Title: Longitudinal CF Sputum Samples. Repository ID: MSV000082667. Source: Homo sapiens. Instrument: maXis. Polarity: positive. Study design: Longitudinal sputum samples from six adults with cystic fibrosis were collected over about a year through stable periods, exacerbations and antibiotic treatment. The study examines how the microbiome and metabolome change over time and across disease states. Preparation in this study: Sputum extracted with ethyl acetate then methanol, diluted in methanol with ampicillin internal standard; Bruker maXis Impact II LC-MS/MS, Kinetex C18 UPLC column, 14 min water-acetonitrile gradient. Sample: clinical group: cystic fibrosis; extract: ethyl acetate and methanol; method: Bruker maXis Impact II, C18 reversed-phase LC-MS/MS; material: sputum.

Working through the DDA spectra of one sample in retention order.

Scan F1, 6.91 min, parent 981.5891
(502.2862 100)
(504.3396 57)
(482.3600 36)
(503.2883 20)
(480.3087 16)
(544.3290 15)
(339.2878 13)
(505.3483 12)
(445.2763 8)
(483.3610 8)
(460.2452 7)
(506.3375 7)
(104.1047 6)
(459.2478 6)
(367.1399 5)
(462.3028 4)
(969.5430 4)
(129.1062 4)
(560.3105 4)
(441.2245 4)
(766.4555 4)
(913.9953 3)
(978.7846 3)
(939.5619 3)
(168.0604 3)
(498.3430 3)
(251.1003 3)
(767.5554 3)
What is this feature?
Lipid LPE 18:1 (C23H46NO7P, [2M+Na]+); chains and positions are not fixed. This ion alone may not settle the call.
Annotated peaks: 504.3396 C24H52NNaO6P+

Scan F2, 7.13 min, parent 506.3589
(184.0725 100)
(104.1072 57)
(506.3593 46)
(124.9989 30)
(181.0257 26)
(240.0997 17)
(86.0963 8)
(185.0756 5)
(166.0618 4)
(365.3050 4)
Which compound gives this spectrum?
Composition C26H53NO6P+; not identified further. Likely class: Glycerophospholipids.
Annotated peaks: 86.0963 C5H12N+; 104.1072 C5H14NO+; 124.9989 C2H6O4P+; 181.0257 C5H10O5P+; 240.0997 C8H19NO5P+; 506.3593 C26H53NO6P+ precursor

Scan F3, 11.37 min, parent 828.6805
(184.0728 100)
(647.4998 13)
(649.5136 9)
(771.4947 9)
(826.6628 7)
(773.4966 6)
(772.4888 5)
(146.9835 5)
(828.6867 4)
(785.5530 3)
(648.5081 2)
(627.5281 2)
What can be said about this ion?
C48H95NO7P+; most likely C48H94NO7P as [M+H]+. No structure assigned.
Annotated peaks: 146.9835 C4H4O4P+; 647.4998 C36H72O7P+; 649.5136 C36H74O7P+; 828.6867 C48H95NO7P+ precursor

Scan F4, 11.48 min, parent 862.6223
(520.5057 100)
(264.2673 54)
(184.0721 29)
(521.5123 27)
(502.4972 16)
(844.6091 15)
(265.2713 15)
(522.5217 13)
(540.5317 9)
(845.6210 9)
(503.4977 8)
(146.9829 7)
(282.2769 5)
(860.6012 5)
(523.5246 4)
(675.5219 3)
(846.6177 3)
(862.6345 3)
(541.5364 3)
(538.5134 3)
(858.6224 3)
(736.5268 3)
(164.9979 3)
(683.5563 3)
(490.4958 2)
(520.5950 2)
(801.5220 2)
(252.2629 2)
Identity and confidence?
C46H88NO13+; most likely C46H87NO13 as [M+H]+. No structure assigned. Likely class: Sphingolipids.
Annotated peaks: 264.2673 C18H34N+; 502.4972 C34H64NO+; 520.5057 C34H66NO2+; 522.5217 C34H68NO2+; 540.5317 C34H70NO3+; 844.6091 C46H86NO12+

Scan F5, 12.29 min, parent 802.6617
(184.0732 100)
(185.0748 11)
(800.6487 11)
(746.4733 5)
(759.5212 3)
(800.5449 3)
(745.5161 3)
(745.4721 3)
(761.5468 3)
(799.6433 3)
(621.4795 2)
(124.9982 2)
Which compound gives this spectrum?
C46H93NO7P+; most likely C46H92NO7P as [M+H]+. No structure assigned. Likely class: Glycerophospholipids.

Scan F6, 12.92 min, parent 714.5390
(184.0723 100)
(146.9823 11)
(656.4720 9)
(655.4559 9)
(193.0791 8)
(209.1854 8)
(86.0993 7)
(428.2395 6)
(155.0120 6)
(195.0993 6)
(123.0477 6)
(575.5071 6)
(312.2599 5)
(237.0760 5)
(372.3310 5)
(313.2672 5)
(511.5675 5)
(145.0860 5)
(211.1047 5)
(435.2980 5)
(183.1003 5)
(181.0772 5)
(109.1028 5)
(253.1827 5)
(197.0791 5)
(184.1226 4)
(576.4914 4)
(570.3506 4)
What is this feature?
Composition C38H78NNaO7P+; not identified further. Likely class: Glycerophospholipids. This ion alone may not settle the call.
Annotated peaks: 145.0860 C7H13O3+; 183.1003 C10H15O3+; 195.0993 C9H16NaO3+

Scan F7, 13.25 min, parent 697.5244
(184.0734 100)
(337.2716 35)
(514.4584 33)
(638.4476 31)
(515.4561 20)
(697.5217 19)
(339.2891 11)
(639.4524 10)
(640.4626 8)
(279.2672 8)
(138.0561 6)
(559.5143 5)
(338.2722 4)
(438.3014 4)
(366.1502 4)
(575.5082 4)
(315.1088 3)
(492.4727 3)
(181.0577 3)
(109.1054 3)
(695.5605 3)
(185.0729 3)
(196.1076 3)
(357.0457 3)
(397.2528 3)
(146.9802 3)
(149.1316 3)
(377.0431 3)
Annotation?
Composition C37H75N2NaO6P+; not identified further.
Annotated peaks: 279.2672 C19H35O+; 337.2716 C21H37O3+; 559.5143 C34H68N2NaO2+; 638.4476 C34H66NNaO6P+; 697.5217 C37H75N2NaO6P+ precursor
